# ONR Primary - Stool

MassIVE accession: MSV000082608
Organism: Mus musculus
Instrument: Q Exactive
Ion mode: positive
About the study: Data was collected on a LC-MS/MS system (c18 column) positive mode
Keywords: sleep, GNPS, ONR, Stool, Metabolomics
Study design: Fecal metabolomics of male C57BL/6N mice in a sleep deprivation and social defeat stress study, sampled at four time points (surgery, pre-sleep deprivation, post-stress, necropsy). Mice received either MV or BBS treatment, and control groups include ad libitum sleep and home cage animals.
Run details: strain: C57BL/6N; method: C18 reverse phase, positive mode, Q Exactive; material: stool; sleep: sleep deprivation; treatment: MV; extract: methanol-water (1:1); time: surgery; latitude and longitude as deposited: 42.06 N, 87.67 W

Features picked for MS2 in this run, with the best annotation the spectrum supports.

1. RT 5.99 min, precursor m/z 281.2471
55.0549 140 C4H7+
57.0704 399 C4H9+
67.0547 426 C5H7+
69.0701 602 C5H9+
71.0859 495 C5H11+
79.0544 122 C6H7+
81.0699 999 C6H9+
83.0858 322 C6H11+
85.1015 116 C6H13+
93.0701 152 C7H9+
95.0854 906 C7H11+
97.1015 408 C7H13+
107.0854 86 C8H11+
109.0284 129
109.1009 460 C8H13+
111.0804 85 C7H11O+
111.1170 107 C8H15+
119.0856 100 C9H11+
121.1015 115 C9H13+
123.1172 274 C9H15+
133.1016 127 C10H13+
135.1168 104 C10H15+
137.1325 84 C10H17+
151.1118 122 C10H15O+
155.1434 346 C10H19O+
161.1326 119
252.2711 85
281.2483 141 precursor
Call: Ion formula C18H33O2+; adduct and structure open. Class: Fatty Acyls.

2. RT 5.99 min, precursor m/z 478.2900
60.0812 26
62.0604 319 C2H8NO+
67.0544 108 C5H7+
69.0703 43 C5H9+
79.0546 28
81.0698 231 C6H9+
83.0858 31
86.0965 523 C5H12N+
93.0702 97 C7H9+
95.0855 161 C7H11+
97.1011 27
98.9845 28
104.1069 999 C5H14NO+
107.0854 61 C8H11+
109.1013 38
121.1011 49 C9H13+
124.9997 305 C2H6O4P+
133.1010 37
155.0108 32
181.0263 148 C5H10O5P+
184.0733 346 C5H15NO4P+
199.1129 29
236.7560 26
240.0997 113 C8H19NO5P+
281.9552 25
306.2786 41 C20H36NO+
337.2731 609 C21H37O3+
338.2766 42
Call: Ion formula C23H45NO7P+; adduct and structure open. Class: Glycerophospholipids.

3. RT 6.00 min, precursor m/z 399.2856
69.0702 38
83.0855 25
93.0696 32
107.0851 24
108.8958 22
109.1014 40 C8H13+
116.0341 220 C4H6NO3+
123.1172 22
131.0866 21
135.1163 33
145.0607 999 C5H9N2O3+
231.9877 28
274.1401 26
291.3597 28
381.2751 128 C21H37N2O4+ loss of H2O
399.2886 95 precursor
Call: Ion formula C21H39N2O5+; adduct and structure open. Class: Carboxylic acids and derivatives.

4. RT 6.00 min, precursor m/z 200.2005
57.0231 11
57.0703 58 C4H9+
71.0855 13 C5H11+
74.0602 25 C3H8NO+
74.0966 138 C4H12N+
88.0757 129 C4H10NO+
93.0699 11 C7H9+
100.0756 47 C5H10NO+
102.0913 125 C5H12NO+ loss of C7H14
107.0854 11 C8H11+ loss of C4H15NO
116.1068 45 C6H14NO+ loss of C6H12
117.9592 58
131.0852 13
133.1011 13
135.9704 16
143.0850 13
145.1011 46
157.1008 19
159.1169 27
171.1175 18
200.2007 999 precursor
Call: Ion C12H26NO+, likely [M+H]+ of C12H25NO; structure open. Class: Fatty Acyls.
Candidates for C12H25NO [M+H]+, with the chance of each: Dodecanamide, CCCCCCCCCCCC(N)=O: 0.38; N,N-Dimethyldecanamide, CCCCCCCCCC(=O)N(C)C: 0.06; none of these: 0.56

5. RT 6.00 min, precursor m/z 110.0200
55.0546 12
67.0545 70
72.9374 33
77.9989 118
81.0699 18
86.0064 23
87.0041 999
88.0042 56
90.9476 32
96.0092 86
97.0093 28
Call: Unknown.

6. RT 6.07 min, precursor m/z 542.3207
86.0965 149 C5H12N+
104.1069 999 C5H14NO+
105.1104 13
146.9817 189 C2H5NaO4P+
337.2727 54 C21H37O3+
483.2474 349 C23H41NaO7P+ loss of C3H9N
484.2511 26
542.3209 59 precursor
Call: Ion C26H50NNaO7P+, likely [M+Na]+ of C26H50NO7P; structure open. Class: Glycerophospholipids.

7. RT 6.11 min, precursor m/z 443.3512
69.0701 178 C5H9+
81.0700 276 C6H9+
93.0697 194 C7H9+
95.0854 598 C7H11+
97.0647 388 C6H9O+
105.0696 191 C8H9+
107.0852 382 C8H11+
109.1014 344 C8H13+
119.0854 547 C9H11+
121.1010 372 C9H13+
127.0750 349 C7H11O2+
133.1008 512 C10H13+
135.1164 192 C10H15+
145.1011 205 C11H13+
147.1161 319 C11H15+
149.0957 170 C10H13O+
149.1323 372 C11H17+
157.1009 211
161.1328 263 C12H17+
173.1321 348 C13H17+
175.1484 368 C13H19+
177.1636 999 C13H21+
187.1481 204 C14H19+
189.1632 391 C14H21+
231.1742 219
407.3301 266 C29H43O+ loss of 2 H2O
425.3409 300 C29H45O2+ loss of H2O
443.3546 525 precursor
Call: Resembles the [M+H]+ spectrum of 22-Hydoxy-2-hopen-1-one (CC(C)(O)C1CCC2(C)C1CCC1(C)C2CCC2C3(C)C(=O)C=CC(C)(C)C3CCC21C, m/z 441.3727); the precursor differs by +O -CH2. So [M+H]+ of C29H46O3. Treat the relationship as a lead only.

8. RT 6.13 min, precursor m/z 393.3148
81.0700 146 C6H9+
93.0696 110 C7H9+
95.0854 218 C7H11+
105.0697 176 C8H9+
107.0855 188 C8H11+
109.1010 241 C8H13+
119.0852 153 C9H11+
121.1011 192 C9H13+
123.1165 119 C9H15+
135.1164 116 C10H15+
145.1009 137 C11H13+
147.1166 168 C11H15+
149.1324 156 C11H17+
157.1009 100 C12H13+
159.1168 137 C12H15+
161.1327 134 C12H17+
163.1479 321 C12H19+
171.1166 92 C13H15+
173.1320 126 C13H17+
177.1630 90 C13H21+
185.1319 163 C14H17+
187.1474 117 C14H19+
253.1954 239 C19H25+
267.2092 124
279.2099 115 C21H27+
293.2265 224 C22H29+
375.3045 366 C28H39+ loss of H2O
393.3139 999 precursor
Call: Ion formula C28H41O+; adduct and structure open.

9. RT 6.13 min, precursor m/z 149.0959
55.0183 27
55.0548 22
58.9792 18
65.0388 37
67.0545 40 C5H7+ loss of C5H6O
69.0338 149 C4H5O+ loss of C6H8
69.0701 25
79.0543 132 C6H7+ loss of C4H6O
81.0699 168 C6H9+ loss of C4H4O
91.0541 272 C7H7+ loss of C3H6O
93.0698 930 C7H9+ loss of C3H4O
94.0733 31
97.1342 21
103.0540 25
105.0334 105 C7H5O+ loss of C3H8
105.0702 202 C8H9+ loss of C2H4O
107.0489 41 C7H7O+ loss of C3H6
107.0854 721 C8H11+ loss of C2H2O
108.0884 35
116.0617 44
119.0859 40 C9H11+ loss of CH2O
120.0888 35
121.0283 213
121.0648 45 C8H9O+ loss of C2H4
121.1011 584 C9H13+ loss of CO
129.0697 43
131.0854 836 C10H11+ loss of H2O
149.0960 999 precursor
Call: Ion formula C10H13O+; adduct and structure open.

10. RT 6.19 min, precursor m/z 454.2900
57.0339 23
57.0703 109 C4H9+
62.0604 218 C2H8NO+
69.0702 36
71.0858 84 C5H11+
81.0700 52 C6H9+
83.0854 46 C6H11+
85.1012 66 C6H13+
95.0854 94 C7H11+
97.1012 30
98.9842 63 H4O4P+
109.1011 41 C8H13+
123.1168 27
142.0265 14
155.0102 164 C3H8O5P+
173.0211 24
216.0632 14
239.2372 26
282.2786 99 C18H36NO+
313.2730 999 C19H37O3+
314.2766 97
393.2392 29
Call: Level 3: LPE 16:0 | C21H44NO7P | [M+H]+.

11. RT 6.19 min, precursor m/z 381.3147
81.0699 202 C6H9+
93.0699 123 C7H9+
95.0854 312 C7H11+
105.0698 117 C8H9+
107.0855 210 C8H11+
109.1012 175 C8H13+
119.0856 139 C9H11+
121.1009 169 C9H13+
133.1010 195 C10H13+
135.1168 158 C10H15+
145.1008 115 C11H13+
147.1167 190 C11H15+
149.1324 999 C11H17+
159.1165 166 C12H15+
161.1323 362 C12H17+
163.1479 149 C12H19+
173.1331 136 C13H17+
175.1480 207 C13H19+
187.1478 93 C14H19+
189.1639 112 C14H21+
201.1634 108 C15H21+
213.1634 98 C16H21+
215.1794 114 C16H23+
219.1741 233 C15H23O+
233.1897 102 C16H25O+
341.2092 136
363.3034 106 C27H39+ loss of H2O
381.3150 989 precursor
Call: Ion formula C27H41O+; adduct and structure open.

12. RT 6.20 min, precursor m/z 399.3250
81.0699 589 C6H9+
93.0701 114 C7H9+
95.0855 906 C7H11+
107.0851 411 C8H11+
109.1012 360 C8H13+
119.0854 300 C9H11+
121.1010 361 C9H13+
123.1166 322 C9H15+
133.1011 227 C10H13+
135.1167 440 C10H15+
137.1322 203 C10H17+
145.1015 94 C11H13+
147.1167 413 C11H15+
149.1324 497 C11H17+
159.1169 221 C12H15+
161.1322 710 C12H17+
163.1478 436 C12H19+
173.1320 106 C13H17+
175.1487 380 C13H19+
187.1475 90 C14H19+
203.1795 122 C15H23+
213.1642 89 C16H21+
215.1794 251 C16H23+
289.2176 108
296.2936 555
363.3067 87
381.3141 392 C27H41O+ loss of H2O
399.3250 999 precursor
Call: Ion formula C27H43O2+; adduct and structure open. Class: Steroids and steroid derivatives.

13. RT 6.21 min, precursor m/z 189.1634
55.0547 17 C4H7+
67.0546 15 C5H7+
69.0702 17 C5H9+
81.0700 168 C6H9+
83.0855 16 C6H11+
91.0540 46 C7H7+ loss of C7H14
93.0697 49 C7H9+ loss of C7H12
95.0855 233 C7H11+ loss of C7H10
102.1317 9
105.0697 205 C8H9+ loss of C6H12
107.0855 80 C8H11+ loss of C6H10
109.1013 108 C8H13+ loss of C6H8
119.0856 311 C9H11+ loss of C5H10
120.0891 12
121.1009 59 C9H13+ loss of C5H8
127.1082 9
133.1010 357 C10H13+ loss of C4H8
145.1010 16 C11H13+ loss of C3H8
147.0797 12
147.1167 320 C11H15+ loss of C3H6
148.0861 13
149.0233 24
160.1239 16
161.1328 117 C12H17+ loss of C2H4
171.1163 17
172.0852 10
174.1035 116
189.1636 999 precursor
Call: Ion formula C14H21+; adduct and structure open.

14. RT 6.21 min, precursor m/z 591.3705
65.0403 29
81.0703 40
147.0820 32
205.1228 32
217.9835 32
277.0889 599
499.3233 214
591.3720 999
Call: Unknown.

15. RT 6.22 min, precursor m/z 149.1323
55.0547 42 C4H7+ loss of C7H10
65.0386 16
67.0545 87 C5H7+ loss of C6H10
69.0701 90 C5H9+ loss of C6H8
79.0544 160 C6H7+ loss of C5H10
81.0700 235 C6H9+ loss of C5H8
91.0541 33 C7H7+ loss of C4H10
93.0698 731 C7H9+ loss of C4H8
94.0734 18
95.0855 25
105.0335 74
105.0697 101 C8H9+ loss of C3H8
107.0855 481 C8H11+ loss of C3H6
109.0759 25
121.0283 104
121.1010 408 C9H13+ loss of C2H4
125.9607 22
131.0853 30
149.1324 999 precursor
Call: Ion formula C11H17+; adduct and structure open.

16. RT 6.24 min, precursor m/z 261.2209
67.0546 205 C5H7+
69.0703 58 C5H9+
79.0543 159 C6H7+
81.0700 203 C6H9+
83.0856 33 C6H11+
84.9598 37
91.0540 58 C7H7+
93.0698 212 C7H9+
95.0853 287 C7H11+
99.0805 31 C6H11O+
105.0700 137 C8H9+
107.0855 204 C8H11+
109.1011 144 C8H13+
117.0699 41 C9H9+
119.0853 126 C9H11+
121.1012 473 C9H13+
131.0856 146 C10H11+
133.1006 151 C10H13+
135.1167 333 C10H15+
145.1012 170 C11H13+
147.1166 222 C11H15+
149.1327 110 C11H17+
159.1166 122 C12H15+
161.1326 187 C12H17+
173.1321 47 C13H17+ loss of C5H12O
203.1782 44
243.2104 362 C18H27+ loss of H2O
261.2211 999 precursor
Call: Ion formula C18H29O+; adduct and structure open. Class: Fatty Acyls.

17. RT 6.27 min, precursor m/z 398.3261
57.0339 16
57.0703 13
60.0812 128 C3H10N+
69.0701 15
81.0699 20
83.0856 15
85.0285 999 C4H5O2+
86.0317 20
95.0852 20
97.1011 15
109.1013 13
121.1010 15
135.1168 15
144.1019 35
149.1324 14
219.2105 11
237.2214 18
339.2522 28
398.3260 377 precursor
Call: Ion formula C23H44NO4+; adduct and structure open. Class: Fatty Acyls.

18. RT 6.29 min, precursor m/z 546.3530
86.0964 276 C5H12N+
104.1069 999 C5H14NO+
184.0733 960 C5H15NO4P+
251.2657 52
389.7515 52
Call: LPC 20:3, C28H52NO7P, [M+H]+; lysophosphatidylcholine by its class-specific fragments.

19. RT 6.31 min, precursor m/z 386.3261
57.0704 13
60.0812 108 C3H10N+
67.0546 11
81.0697 46 C6H9+
83.0853 15
85.0285 999 C4H5O2+
95.0854 59 C7H11+
109.1007 11
127.9294 11
320.1924 12
327.2530 43 C19H35O4+ loss of C3H9N
386.3257 374 precursor
Call: CAR 15:0, C22H43NO4, [M+H]+; acylcarnitine by its class-specific fragments.

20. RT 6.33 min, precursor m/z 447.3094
81.0700 27
93.0698 28
95.0854 31
99.0441 47 C5H7O2+
107.0857 33
121.1012 31
133.1013 23
135.1167 22
145.1014 38
147.1168 118 C11H15+
159.1171 119 C12H15+
161.1323 479 C12H17+
173.1323 50 C13H17+
199.1488 45 C15H19+
225.0502 22
255.2101 409 C19H27+
256.2129 47
273.2204 999 C19H29O+
273.2500 33
274.2242 41
333.6958 23
429.2991 24
447.3119 126 precursor
Call: Ion formula C27H43O5+; adduct and structure open.

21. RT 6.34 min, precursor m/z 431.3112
60.0447 91 C2H6NO+
81.0700 31
83.0854 27
85.0286 24
93.0699 19
95.0854 53 C7H11+
97.1009 25
100.0392 19
106.0498 326 C3H8NO3+
109.1012 22
111.1169 19
116.0342 152 C4H6NO3+
121.1010 29
135.1170 30
145.0606 999 C5H9N2O3+
146.0639 20
163.0709 52 C5H11N2O4+
187.0715 23
233.2262 29
251.2368 20
255.2105 71 C19H27+
271.2050 18
273.2207 89 C19H29O+
280.2629 115 C18H34NO+
298.2740 140 C18H36NO2+
326.2696 157 C19H36NO3+
395.2896 108 C22H39N2O4+ loss of 2 H2O
413.3018 166 C22H41N2O5+ loss of H2O
Call: Ion C22H43N2O6+, likely [M+H]+ of C22H42N2O6; structure open. Class: Carboxylic acids and derivatives.
Candidates for C22H42N2O6 [M+H]+, with the chance of each: N-3-hydroxy-13-methyl-hexadecanoyl glycyl-serine, CC(C)CCCCCCCCCCCC(O)CC(=O)NCC(=O)NC(CO)C(=O)O: 0.30; CCCCCCCCCCCCCCC(O)CC(=O)NCC(=O)NC(CO)C(=O)O (in silico): 0.03; CCCC(C)CCCCCCCCCC(O)CC(=O)NCC(=O)NC(CO)C(=O)O: 0.03; none of these: 0.64

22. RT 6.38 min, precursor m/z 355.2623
55.0547 60 C4H7+
81.0698 141 C6H9+
91.0541 61 C7H7+
93.0696 63 C7H9+
95.0855 216 C7H11+
105.0696 112 C8H9+
107.0856 476 C8H11+
109.1012 142 C8H13+
119.0855 76 C9H11+
121.1010 134 C9H13+
123.1163 59 C9H15+
133.1008 270 C10H13+
135.1160 70 C10H15+
145.1008 282 C11H13+
147.1159 76 C11H15+
149.1324 111 C11H17+
159.1165 116 C12H15+
161.1327 63 C12H17+
173.1323 409 C13H17+
175.1485 77 C13H19+
185.1313 79
213.1643 217 C16H21+
231.1739 76 C16H23O+
309.2569 321 C23H33+ loss of CH2O2
317.9360 58
319.2426 67 C24H31+ loss of 2 H2O
337.2515 338 C24H33O+ loss of H2O
355.2628 999 precursor
Call: Ion formula C24H35O2+; adduct and structure open.
Candidates for C24H36O3 [M+H-H2O]+, with the chance of each: CC(C=CC(=O)O)C1CCC2C3CCC4CCCCC4(C)C3CC(=O)C12C: 0.06; CC=C1C(=O)C2C(CCC3(C)C(C(C)C(=O)O)CCC23)C2(C)CCCCC12: 0.04; none of these: 0.90
